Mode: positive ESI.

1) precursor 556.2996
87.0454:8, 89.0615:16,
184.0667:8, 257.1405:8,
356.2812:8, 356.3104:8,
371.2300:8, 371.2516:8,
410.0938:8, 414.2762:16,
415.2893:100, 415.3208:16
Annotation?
Unassigned. Retention 2.8 min.

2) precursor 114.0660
42.0344:2, 43.0296:13,
44.0496:100 <C2H6N+ loss of C2H2N2O>
Best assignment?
Composition C4H8N3O+; not identified further. Possibly formed in the source. (p = 1.00). Retention 2.7 min.

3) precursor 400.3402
60.0820:11 <C3H10N+>, 85.0290:100 <C4H5O2+>,
95.0853:3, 144.0982:3,
239.2339:5, 239.2426:3,
341.2631:11, 400.3462:36
What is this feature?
Composition C23H46NO4+; not identified further. Likely class: Fatty Acyls. (p = 1.00). Retention 2.8 min.

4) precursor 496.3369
86.0988:6, 104.1087:22,
184.0724:100 <C5H15NO4P+>, 283.1652:4,
313.2731:4 <C19H37O3+ loss of C5H14NO4P>, 478.3066:6,
478.3373:18, 478.3557:7
What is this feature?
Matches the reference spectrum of LPC 16:0: C24H51NO7P, ion [M]+. Class: lysophosphatidylcholine. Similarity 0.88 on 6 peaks. Retention 2.9 min.

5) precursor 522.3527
86.0988:3, 104.1044:23,
184.0724:100 <C5H15NO4P+>, 504.3472:5 <C26H51NO6P+ loss of H2O>,
522.3575:15 <C26H53NO7P+ (precursor)>
Which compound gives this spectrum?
Composition C26H53NO7P+; not identified further. Likely class: Glycerophospholipids. (p = 1.00). Retention 2.8 min.

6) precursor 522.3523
86.1001:3, 104.1073:12 <C5H14NO+>,
184.0724:100 <C5H15NO4P+>, 504.3503:4,
522.3478:15
Best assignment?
[M+H]+ of LPC 18:1, C26H52NO7P (rule-based lipid annotation). Retention 2.9 min.

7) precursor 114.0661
42.0371:3, 43.0305:23,
44.0505:100 <C2H6N+ loss of C2H2N2O>, 86.0753:2
Annotation?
Composition C4H8N3O+; not identified further. Possibly formed in the source. (p = 1.00). Retention 2.7 min.

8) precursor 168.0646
45.0324:50 <C2H5O+ loss of C6H5NO2>, 67.0526:50,
77.0320:50, 94.0645:100 <C6H8N+ loss of C2H2O3>,
122.0578:50, 150.0558:100 <C8H8NO2+ loss of H2O>
Annotation?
C8H10NO3+; most likely C8H9NO3 as [M+H]+. No structure assigned. Likely class: Pyridines and derivatives. (p = 0.96). Retention 2.7 min.
Structure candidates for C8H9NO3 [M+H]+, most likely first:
- Pyridoxal, Cc1ncc(CO)c(C=O)c1O 27%
- 3-hydroxy-5-(hydroxymethyl)-4-methylpyridine-2-carbaldehyde, Cc1c(CO)cnc(C=O)c1O 9%
- 4,6-dimethyl-2-oxo-1H-pyridine-3-carboxylic acid, Cc1cc(C)c(C(=O)O)c(=O)[nH]1 4%
- not listed 60%

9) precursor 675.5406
86.0935:2, 184.0724:100 <C5H15NO4P+>,
657.5289:2, 675.5338:13
Which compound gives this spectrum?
[M+H]+ of SM 32:1;O2, C37H75N2O6P. (p = 0.94). Retention 2.8 min.

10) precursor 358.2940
60.0754:5, 60.0809:10 <C3H10N+>,
85.0290:100 <C4H5O2+>, 299.2129:5,
341.0918:5, 358.2892:16
Best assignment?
Composition C20H40NO4+; not identified further. Likely class: Fatty Acyls. (p = 0.94). Retention 2.9 min.

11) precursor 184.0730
45.0352:14, 56.0510:5,
57.0316:2, 58.0624:2,
60.0820:28 <C3H10N+ loss of C2H5O4P>, 70.0671:2,
71.0752:33, 80.9710:5,
86.0975:100 <C5H12N+ loss of H3PO4>, 98.9830:84 <H4O4P+ loss of C5H11N>,
104.1073:10 <C5H14NO+ loss of HPO3>, 124.9986:97 <C2H6O4P+ loss of C3H9N>,
166.0600:5, 184.0743:6 <C5H15NO4P+ (precursor)>
Which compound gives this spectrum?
Composition C5H15NO4P+; not identified further. Possibly formed in the source. (p = 1.00). Retention 2.9 min.

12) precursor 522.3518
86.1001:4, 104.1072:28 <C5H14NO+>,
124.9986:3, 184.0723:100 <C5H15NO4P+>,
504.3186:5, 504.3407:7 <C26H51NO6P+ loss of H2O>,
504.3723:4, 522.3541:19 <C26H53NO7P+ (precursor)>
Annotation?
Level 3: LPC 18:1 | C26H52NO7P | [M+H]+. Retention 2.8 min.

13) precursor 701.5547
184.0724:100 <C5H15NO4P+>, 683.5340:3,
701.5466:19
Best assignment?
Fragments are those of a sphingomyelin. Mass fits SM 34:2;O2, C39H77N2O6P, as [M+H]+. Sum composition; the individual chains are not resolved. Retention 2.8 min.

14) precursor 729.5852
86.0948:7 <C5H12N+>, 184.0742:100,
339.2723:7, 546.5121:7,
670.4956:7
What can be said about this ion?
[M+H]+ of SM 36:2;O2, C41H81N2O6P (rule-based lipid annotation). Retention 2.7 min.

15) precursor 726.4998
146.9751:10, 184.0688:10,
184.0936:10 <C7H15NNaO3+>, 337.2698:21 <C19H38NaO3+>,
361.2776:10, 362.2745:16,
363.2702:21, 363.2943:39,
364.2565:26, 521.4560:10,
543.4228:10, 543.4424:16 <C35H59O4+ loss of C3H15NNaO4P>,
585.5051:26, 585.5425:16 <C36H73O5+ loss of C2HNNaO3P>,
667.4327:26 <C35H65NaO8P+ loss of C3H9N>, 720.5259:21,
720.5599:26, 726.5093:100 <C38H74NNaO8P+ (precursor)>
What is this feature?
Composition C38H74NNaO8P+; not identified further. Likely class: Glycerophospholipids. This ion alone may not settle the call. (p = 0.96). Retention 2.4 min.

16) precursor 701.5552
86.0935:4, 125.0017:3,
184.0723:100 <C5H15NO4P+>, 683.5302:3
Annotation?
SM 34:2;O2, C39H77N2O6P, [M+H]+; sphingomyelin by its class-specific fragments. Retention 2.7 min.

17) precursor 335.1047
53.0345:6, 91.0538:24 <C7H7+ benzyl/tropylium>,
98.0194:18, 114.0404:59,
128.0572:12, 142.0443:6,
143.0560:6, 157.0748:6,
160.0475:96, 176.0739:100 <C7H14NO2S+ loss of C9H5NO2>,
189.0609:12, 202.0282:6
Which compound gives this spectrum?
C16H18N2O4S, seen as [M+H]+. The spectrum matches Penicillin G, CC1(C)SC2C(N=C(O)Cc3ccccc3)C(=O)N2C1C(=O)O (MSI level 2). Class: Organic acids and derivatives / Carboxylic acids and derivatives. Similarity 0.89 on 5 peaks. Retention 2.5 min.

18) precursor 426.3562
57.0676:4, 60.0819:11 <C3H10N+>,
71.0846:4 <C5H11+>, 83.0862:4 <C6H11+>,
85.0290:100 <C4H5O2+>, 97.1005:4 <C7H13+>,
109.0979:4, 135.1135:4,
139.1135:6, 144.1049:4,
247.2461:6, 255.1545:4,
265.2524:9 <C18H33O+ loss of C7H15NO3>, 269.1688:6,
311.2220:4 <C18H31O4+ loss of C7H17N>, 367.2902:7,
426.3526:70 <C25H48NO4+ (precursor)>
Annotation?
Lipid CAR 18:1 (C25H47NO4, [M+H]+), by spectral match. Belongs to acylcarnitine. Retention 2.7 min.

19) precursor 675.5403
184.0724:100 <C5H15NO4P+>, 675.5449:10 <C37H76N2O6P+ (precursor)>
Identity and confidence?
C37H76N2O6P+; most likely C37H75N2O6P as [M+H]+. No structure assigned. (p = 0.95). Retention 2.8 min.

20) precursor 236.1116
43.0186:6 <C2H3O+ loss of C7H15NO5>, 56.0479:11,
60.0406:6, 71.0527:6,
72.0404:6, 80.0469:11,
81.0280:6, 81.0330:6 <C5H5O+ loss of C4H13NO5>,
84.0471:22, 96.0428:22 <C5H6NO+ loss of C4H12O5>,
97.0230:11, 97.0327:6,
98.0583:11, 98.0639:6,
109.0290:11 <C6H5O2+ loss of C3H13NO4>, 126.0504:33,
138.0533:100 <C7H8NO2+ loss of C2H10O4>, 144.0594:28
Best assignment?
C9H18NO6+; most likely C9H17NO6 as [M+H]+. No structure assigned. Likely class: Organooxygen compounds. (p = 0.92). Retention 2.7 min.
Structure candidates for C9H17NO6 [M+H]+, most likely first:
- Methyl 2-acetamido-2-deoxy-glucopyranoside, COC1OC(CO)C(O)C(O)C1NC(C)=O 15%
- COC1C(O)C(CO)OC(O)C1NC(C)=O 8%
- COC1C(CO)OC(O)C(NC(C)=O)C1O 3%
- not listed 74%

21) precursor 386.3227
60.0787:8, 85.0290:100 <C4H5O2+>,
114.0598:4, 144.0964:4,
225.2199:8 <C15H29O+ loss of C7H15NO3>, 240.2325:4 <C15H30NO+ loss of C7H14O3>,
269.1273:4, 327.2620:8
Which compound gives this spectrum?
Composition C22H44NO4+; not identified further. Likely class: Fatty Acyls. (p = 1.00). Retention 2.8 min.

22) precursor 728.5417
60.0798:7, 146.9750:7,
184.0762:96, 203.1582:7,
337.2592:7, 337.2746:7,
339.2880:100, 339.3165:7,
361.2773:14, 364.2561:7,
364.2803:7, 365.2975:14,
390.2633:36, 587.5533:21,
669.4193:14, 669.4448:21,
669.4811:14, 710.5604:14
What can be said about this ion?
No confident match or formula. Retention 2.4 min.

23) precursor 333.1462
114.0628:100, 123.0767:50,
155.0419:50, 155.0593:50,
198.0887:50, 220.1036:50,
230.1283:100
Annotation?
Not annotated. Retention 2.8 min.

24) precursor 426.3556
57.0305:2, 60.0798:9,
81.0722:2, 85.0252:100,
97.0659:2, 109.1053:6,
111.1166:2, 123.1142:2,
135.1169:2 <C10H15+>, 144.1033:6,
153.1232:2, 157.0519:4,
163.1449:2, 177.1626:2,
241.1396:2, 265.2480:4,
367.2877:6, 426.3616:35 <C25H48NO4+ (precursor)>
Best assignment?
CAR 18:1, C25H47NO4, [M+H]+ (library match). Class: acylcarnitine. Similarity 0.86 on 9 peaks. Retention 2.6 min.

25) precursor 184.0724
45.0343:12 <C2H5O+ loss of C3H10NO3P>, 56.0500:6 <C3H6N+ loss of C2H9O4P>,
57.0358:6, 60.0831:9,
62.9629:3, 70.0600:3,
71.0728:36, 75.0445:3,
80.9773:6, 84.0844:3,
86.0975:100 <C5H12N+ loss of H3PO4>, 95.0209:3,
98.9872:56, 104.1073:6 <C5H14NO+ choline>,
120.0448:3, 124.9970:79,
166.0636:9 <C5H13NO3P+ loss of H2O>, 166.0745:6
Annotation?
Putatively Phosphocholine (C5H14NO4P, [M+H]+): C(C[N+](C)(C)C)OP(=O)([O-])O. Class: Organonitrogen compounds. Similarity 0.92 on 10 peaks. May be an in-source fragment of scan 19. Retention 2.8 min.

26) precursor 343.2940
57.0729:5, 70.0612:5,
121.1017:5 <C9H13+>, 136.0445:5,
169.0978:5 <C8H13N2O2+ loss of C11H26O>, 183.1717:5,
240.2303:100 <C15H30NO+ loss of C4H9NO2>
What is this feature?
Composition C19H39N2O3+; not identified further. Likely class: Carboxylic acids and derivatives. (p = 1.00). Retention 2.7 min.

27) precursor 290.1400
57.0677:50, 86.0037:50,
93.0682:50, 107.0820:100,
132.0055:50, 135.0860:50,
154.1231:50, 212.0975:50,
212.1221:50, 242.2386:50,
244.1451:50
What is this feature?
No confident match or formula. Retention 2.5 min.

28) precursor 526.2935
44.0486:14 <C2H6N+>, 89.0615:42,
93.0654:14, 133.0763:14,
169.0888:14, 177.1121:28,
184.0839:14, 185.0919:14 <C6H18O4P+>,
186.0682:14, 327.1935:14,
385.2742:100 <C25H37O3+ loss of C2H8NO4P>, 385.2990:56,
502.5186:14, 508.3663:14,
520.4901:14
What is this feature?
LPE 22:6, C27H44NO7P, [M+H]+; lysophosphatidylethanolamine by its class-specific fragments. Retention 2.9 min.

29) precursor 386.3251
60.0820:33 <C3H10N+>, 85.0277:100 <C4H5O2+>,
85.0368:33, 114.0658:16,
225.2157:16, 327.2366:16,
327.2493:16
Annotation?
Fragments are those of a acylcarnitine. Mass fits CAR 15:0, C22H43NO4, as [M+H]+. Retention 2.7 min.

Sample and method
Species: Homo sapiens
MS platform: ABI Sciex 6600 TripleTOF
Study design: Untargeted metabolomics of wild-type and circLARP2-deficient (CRISPR knockout) PLC hepatocellular carcinoma cells. The study asks how loss of this circular RNA changes cellular metabolism and lipid content.
Genotype: wild type
Material: Cultured cells
Strain: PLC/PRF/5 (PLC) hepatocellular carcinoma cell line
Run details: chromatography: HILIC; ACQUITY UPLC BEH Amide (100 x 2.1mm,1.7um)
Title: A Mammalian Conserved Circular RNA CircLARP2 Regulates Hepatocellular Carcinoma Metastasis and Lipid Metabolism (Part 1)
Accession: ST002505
